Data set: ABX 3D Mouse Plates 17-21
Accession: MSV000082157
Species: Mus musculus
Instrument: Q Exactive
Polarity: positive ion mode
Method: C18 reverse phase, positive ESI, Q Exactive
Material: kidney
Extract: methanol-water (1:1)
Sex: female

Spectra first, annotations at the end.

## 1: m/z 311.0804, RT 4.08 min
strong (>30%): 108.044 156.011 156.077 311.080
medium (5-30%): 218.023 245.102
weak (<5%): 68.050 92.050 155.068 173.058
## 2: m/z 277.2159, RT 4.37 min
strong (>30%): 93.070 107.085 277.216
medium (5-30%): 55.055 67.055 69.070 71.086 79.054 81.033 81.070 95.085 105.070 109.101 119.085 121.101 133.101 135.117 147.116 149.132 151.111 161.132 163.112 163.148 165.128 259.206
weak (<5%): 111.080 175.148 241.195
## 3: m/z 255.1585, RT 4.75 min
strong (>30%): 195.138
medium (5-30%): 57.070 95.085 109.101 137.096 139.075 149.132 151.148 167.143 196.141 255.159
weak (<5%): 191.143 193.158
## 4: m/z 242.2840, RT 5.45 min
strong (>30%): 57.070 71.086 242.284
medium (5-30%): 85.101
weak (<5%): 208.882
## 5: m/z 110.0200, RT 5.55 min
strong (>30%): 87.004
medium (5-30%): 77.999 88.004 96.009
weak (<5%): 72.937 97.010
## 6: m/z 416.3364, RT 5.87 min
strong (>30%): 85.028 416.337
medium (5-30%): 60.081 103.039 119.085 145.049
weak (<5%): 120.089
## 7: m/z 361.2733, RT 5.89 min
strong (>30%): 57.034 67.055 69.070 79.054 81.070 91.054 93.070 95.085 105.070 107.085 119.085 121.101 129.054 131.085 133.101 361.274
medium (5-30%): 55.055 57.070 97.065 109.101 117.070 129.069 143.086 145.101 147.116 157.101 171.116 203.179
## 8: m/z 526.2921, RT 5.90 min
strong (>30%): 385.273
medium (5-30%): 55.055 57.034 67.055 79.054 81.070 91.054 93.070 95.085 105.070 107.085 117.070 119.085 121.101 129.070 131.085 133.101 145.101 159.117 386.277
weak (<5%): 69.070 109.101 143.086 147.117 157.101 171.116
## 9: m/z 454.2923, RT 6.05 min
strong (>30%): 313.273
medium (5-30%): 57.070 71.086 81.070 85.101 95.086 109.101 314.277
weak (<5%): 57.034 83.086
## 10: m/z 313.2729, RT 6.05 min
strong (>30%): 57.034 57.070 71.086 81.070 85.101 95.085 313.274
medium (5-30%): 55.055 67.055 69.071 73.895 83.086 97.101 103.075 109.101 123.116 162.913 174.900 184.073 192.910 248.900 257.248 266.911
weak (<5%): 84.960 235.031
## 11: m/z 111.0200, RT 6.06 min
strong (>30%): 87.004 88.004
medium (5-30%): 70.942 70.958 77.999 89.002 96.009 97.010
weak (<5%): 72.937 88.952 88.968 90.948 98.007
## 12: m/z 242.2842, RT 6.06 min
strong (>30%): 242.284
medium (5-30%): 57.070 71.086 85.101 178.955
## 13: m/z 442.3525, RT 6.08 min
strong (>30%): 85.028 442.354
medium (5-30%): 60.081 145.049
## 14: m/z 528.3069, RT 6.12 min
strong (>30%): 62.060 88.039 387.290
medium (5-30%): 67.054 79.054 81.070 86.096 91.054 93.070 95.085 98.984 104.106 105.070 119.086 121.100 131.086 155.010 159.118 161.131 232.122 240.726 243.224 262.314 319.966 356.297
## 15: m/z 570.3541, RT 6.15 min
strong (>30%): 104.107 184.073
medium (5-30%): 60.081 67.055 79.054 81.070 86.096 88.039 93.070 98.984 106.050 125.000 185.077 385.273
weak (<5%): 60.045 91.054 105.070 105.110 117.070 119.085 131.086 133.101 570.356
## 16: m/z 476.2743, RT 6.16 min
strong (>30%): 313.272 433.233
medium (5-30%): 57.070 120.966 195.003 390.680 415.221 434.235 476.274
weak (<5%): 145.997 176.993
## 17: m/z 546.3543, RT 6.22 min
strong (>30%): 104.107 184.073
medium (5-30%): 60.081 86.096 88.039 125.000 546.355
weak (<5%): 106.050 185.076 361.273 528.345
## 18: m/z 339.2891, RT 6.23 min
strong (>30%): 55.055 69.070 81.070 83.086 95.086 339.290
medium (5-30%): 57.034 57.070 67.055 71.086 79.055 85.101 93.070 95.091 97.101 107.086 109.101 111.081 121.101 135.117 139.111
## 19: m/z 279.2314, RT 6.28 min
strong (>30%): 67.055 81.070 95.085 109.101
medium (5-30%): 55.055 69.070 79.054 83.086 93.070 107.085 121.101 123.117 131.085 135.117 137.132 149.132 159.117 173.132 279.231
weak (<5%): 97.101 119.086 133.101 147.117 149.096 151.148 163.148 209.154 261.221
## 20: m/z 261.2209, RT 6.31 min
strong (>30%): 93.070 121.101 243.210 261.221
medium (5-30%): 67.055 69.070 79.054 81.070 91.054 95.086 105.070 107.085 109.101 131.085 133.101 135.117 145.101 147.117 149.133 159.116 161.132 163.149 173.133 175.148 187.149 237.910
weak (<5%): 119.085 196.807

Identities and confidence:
1 (311.0804): Level 2: Sulfadimethoxine | C12H14N4O4S | [M+H]+ | COc1cc(NS(=O)(=O)c2ccc(N)cc2)nc(OC)n1.
Peak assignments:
- 311.080 C12H15N4O4S+ (precursor)
- 245.102 C12H13N4O2+ (H2O2S lost)
- 218.023 C6H8N3O4S+ from *S(=O)(=O)Nc1cc(OC)nc(OC)n1
- 156.077 C6H10N3O2+ from *Nc1cc(OC)nc(OC)n1
- 156.011 C6H6NO2S+ from *S(=O)(=O)c1ccc(N)cc1
- 108.044 C6H6NO+
2 (277.2159): The ion is C18H29O2+.
Peak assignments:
- 277.216 C18H29O2+ (precursor)
- 259.206 C18H27O+ (H2O lost)
- 241.195 C18H25+ (2 H2O lost)
- 175.148 C13H19+
- 165.128 C11H17O+
- 163.148 C12H19+
- 163.112 C11H15O+
- 161.132 C12H17+
- 151.111 C10H15O+
- 149.132 C11H17+
- 147.116 C11H15+
- 135.117 C10H15+
- 133.101 C10H13+
- 121.101 C9H13+
- 119.085 C9H11+
- 111.080 C7H11O+
- 109.101 C8H13+
- 107.085 C8H11+
- 105.070 C8H9+
- 95.085 C7H11+
- 93.070 C7H9+
- 81.070 C6H9+
- 81.033 C5H5O+
- 79.054 C6H7+
- 71.086 C5H11+
- 69.070 C5H9+
- 67.055 C5H7+
- 55.055 C4H7+
3 (255.1585): Ion C14H23O4+, likely [M+H]+ of C14H22O4; structure open. Estimated probability 0.90.
Peak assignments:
- 255.159 C14H23O4+ (precursor)
- 195.138 C12H19O2+ (C2H4O2 lost)
- 167.143 C11H19O+ (C3H4O3 lost)
- 151.148 C11H19+
- 149.132 C11H17+
- 139.075 C8H11O2+
- 137.096 C9H13O+
- 109.101 C8H13+
- 95.085 C7H11+
- 57.070 C4H9+
4 (242.2840): The ion is C16H36N+. Likely class: Organonitrogen compounds.
Peak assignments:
- 242.284 C16H36N+ (precursor)
- 85.101 C6H13+
- 71.086 C5H11+
- 57.070 C4H9+
5 (110.0200): No annotation.
6 (416.3364): Level 3: CAR 16:0;O | C23H45NO5 | [M+H]+.
Peak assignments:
- 416.337 C23H46NO5+ (precursor)
- 145.049 C6H9O4+
- 119.085 C9H11+
- 103.039 C4H7O3+
- 85.028 C4H5O2+
- 60.081 C3H10N+
7 (361.2733): The ion is C23H37O3+. Estimated probability 1.00.
Peak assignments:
- 361.274 C23H37O3+ (precursor)
- 203.179 C15H23+
- 171.116 C13H15+
- 157.101 C12H13+
- 147.116 C11H15+
- 145.101 C11H13+
- 143.086 C11H11+
- 133.101 C10H13+
- 131.085 C10H11+
- 129.069 C10H9+
- 129.054 C6H9O3+
- 121.101 C9H13+
- 119.085 C9H11+
- 117.070 C9H9+
- 109.101 C8H13+
- 107.085 C8H11+
- 105.070 C8H9+
- 97.065 C6H9O+
- 95.085 C7H11+
- 93.070 C7H9+
- 91.054 C7H7+
- 81.070 C6H9+
- 79.054 C6H7+
- 69.070 C5H9+
- 67.055 C5H7+
- 57.070 C4H9+
- 57.034 C3H5O+
- 55.055 C4H7+
8 (526.2921): Lipid: LPE 22:6 (C27H44NO7P, [M+H]+).
Peak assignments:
- 385.273 C25H37O3+
- 159.117 C12H15+
- 147.117 C11H15+
- 145.101 C11H13+
- 133.101 C10H13+
- 131.085 C10H11+
- 129.070 C10H9+
- 121.101 C9H13+
- 119.085 C9H11+
- 117.070 C9H9+
- 107.085 C8H11+
- 105.070 C8H9+
- 95.085 C7H11+
- 93.070 C7H9+
- 91.054 C7H7+
- 81.070 C6H9+
- 79.054 C6H7+
- 69.070 C5H9+
- 67.055 C5H7+
- 57.034 C3H5O+
- 55.055 C4H7+
9 (454.2923): Level 3: LPE 16:0 | C21H44NO7P | [M+H]+. Branching and the place of the chain on the backbone are not determined.
Peak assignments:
- 313.273 C19H37O3+
- 109.101 C8H13+
- 95.086 C7H11+
- 85.101 C6H13+
- 81.070 C6H9+
- 71.086 C5H11+
- 57.070 C4H9+
10 (313.2729): The ion is C19H37O3+. Possibly formed in the source. Estimated probability 1.00.
Peak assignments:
- 313.274 C19H37O3+ (precursor)
- 257.248 C16H33O2+ (C3H4O lost)
- 123.116 C9H15+
- 109.101 C8H13+
- 103.075 C5H11O2+
- 97.101 C7H13+
- 95.085 C7H11+
- 85.101 C6H13+
- 83.086 C6H11+
- 81.070 C6H9+
- 71.086 C5H11+
- 69.071 C5H9+
- 67.055 C5H7+
- 57.070 C4H9+
- 57.034 C3H5O+
- 55.055 C4H7+
11 (111.0200): Unknown.
12 (242.2842): The ion is C16H36N+.
Peak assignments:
- 242.284 C16H36N+ (precursor)
- 85.101 C6H13+
- 71.086 C5H11+
- 57.070 C4H9+
13 (442.3525): CAR 18:1;O, C25H47NO5, [M+H]+; acylcarnitine by its class-specific fragments. The places of the oxygens and of any double bond are not determined.
Peak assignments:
- 442.354 C25H48NO5+ (precursor)
- 145.049 C6H9O4+
- 85.028 C4H5O2+
- 60.081 C3H10N+
14 (528.3069): LPE 22:5, C27H46NO7P, [M+H]+; lysophosphatidylethanolamine by its class-specific fragments. The chain is known only by its carbons and double bonds.
Peak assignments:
- 387.290 C25H39O3+
- 161.131 C12H17+
- 159.118 C12H15+
- 155.010 C3H8O5P+
- 131.086 C10H11+
- 121.100 C9H13+
- 119.086 C9H11+
- 105.070 C8H9+
- 98.984 H4O4P+
- 95.085 C7H11+
- 93.070 C7H9+
- 91.054 C7H7+
- 88.039 C3H6NO2+
- 81.070 C6H9+
- 79.054 C6H7+
- 67.054 C5H7+
- 62.060 C2H8NO+
15 (570.3541): Fragments are those of a lysophosphatidylcholine. Mass fits LPC 22:5, C30H52NO7P, as [M+H]+. The chain is known only by its carbons and double bonds.
Peak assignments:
- 570.356 C30H53NO7P+ (precursor)
- 385.273 C25H37O3+
- 184.073 C5H15NO4P+
- 131.086 C10H11+
- 125.000 C2H6O4P+
- 119.085 C9H11+
- 117.070 C9H9+
- 106.050 C3H8NO3+
- 105.070 C8H9+
- 104.107 C5H14NO+
- 98.984 H4O4P+
- 93.070 C7H9+
- 91.054 C7H7+
- 88.039 C3H6NO2+
- 86.096 C5H12N+
- 81.070 C6H9+
- 79.054 C6H7+
- 67.055 C5H7+
- 60.081 C3H10N+
16 (476.2743): LPE 16:0, C21H44NO7P, [M+Na]+ (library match).
Peak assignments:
- 476.274 C21H44NNaO7P+ (precursor)
- 433.233 C19H39NaO7P+ (C2H5N lost)
- 415.221 C19H37NaO6P+ (C2H7NO lost)
- 195.003 C3H9NaO6P+
- 176.993 C3H7NaO5P+
- 145.997 C2H6NNaO3P+
17 (546.3543): Lipid: LPC 20:3 (C28H52NO7P, [M+H]+). Double-bond position and branching are not determined.
Peak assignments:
- 546.355 C28H53NO7P+ (precursor)
- 184.073 C5H15NO4P+
- 125.000 C2H6O4P+
- 106.050 C3H8NO3+
- 104.107 C5H14NO+
- 88.039 C3H6NO2+
- 86.096 C5H12N+
- 60.081 C3H10N+
18 (339.2891): Ion C21H39O3+, likely [M+H-H2O]+ of C21H40O4; structure open.
Peak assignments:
- 339.290 C21H39O3+ (precursor)
- 139.111 C9H15O+
- 135.117 C10H15+
- 121.101 C9H13+
- 111.081 C7H11O+
- 109.101 C8H13+
- 107.086 C8H11+
- 97.101 C7H13+
- 95.086 C7H11+
- 93.070 C7H9+
- 85.101 C6H13+
- 83.086 C6H11+
- 81.070 C6H9+
- 79.055 C6H7+
- 71.086 C5H11+
- 69.070 C5H9+
- 67.055 C5H7+
- 57.070 C4H9+
- 57.034 C3H5O+
- 55.055 C4H7+
19 (279.2314): The ion is C18H31O2+. Likely class: Fatty Acyls.
Peak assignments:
- 279.231 C18H31O2+ (precursor)
- 151.148 C11H19+
- 149.132 C11H17+
- 137.132 C10H17+
- 135.117 C10H15+
- 133.101 C10H13+
- 131.085 C10H11+
- 123.117 C9H15+
- 121.101 C9H13+
- 109.101 C8H13+
- 107.085 C8H11+
- 95.085 C7H11+
- 93.070 C7H9+
- 83.086 C6H11+
- 81.070 C6H9+
- 79.054 C6H7+
- 69.070 C5H9+
- 67.055 C5H7+
- 55.055 C4H7+
20 (261.2209): The ion is C18H29O+.
Peak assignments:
- 261.221 C18H29O+ (precursor)
- 243.210 C18H27+ (H2O lost)
- 187.149 C14H19+ (C4H10O lost)
- 175.148 C13H19+ (C5H10O lost)
- 173.133 C13H17+ (C5H12O lost)
- 163.149 C12H19+ (C6H10O lost)
- 161.132 C12H17+
- 159.116 C12H15+
- 149.133 C11H17+
- 147.117 C11H15+
- 145.101 C11H13+
- 135.117 C10H15+
- 133.101 C10H13+
- 131.085 C10H11+
- 121.101 C9H13+
- 119.085 C9H11+
- 109.101 C8H13+
- 107.085 C8H11+
- 105.070 C8H9+
- 95.086 C7H11+
- 93.070 C7H9+
- 91.054 C7H7+
- 81.070 C6H9+
- 79.054 C6H7+
- 69.070 C5H9+
- 67.055 C5H7+
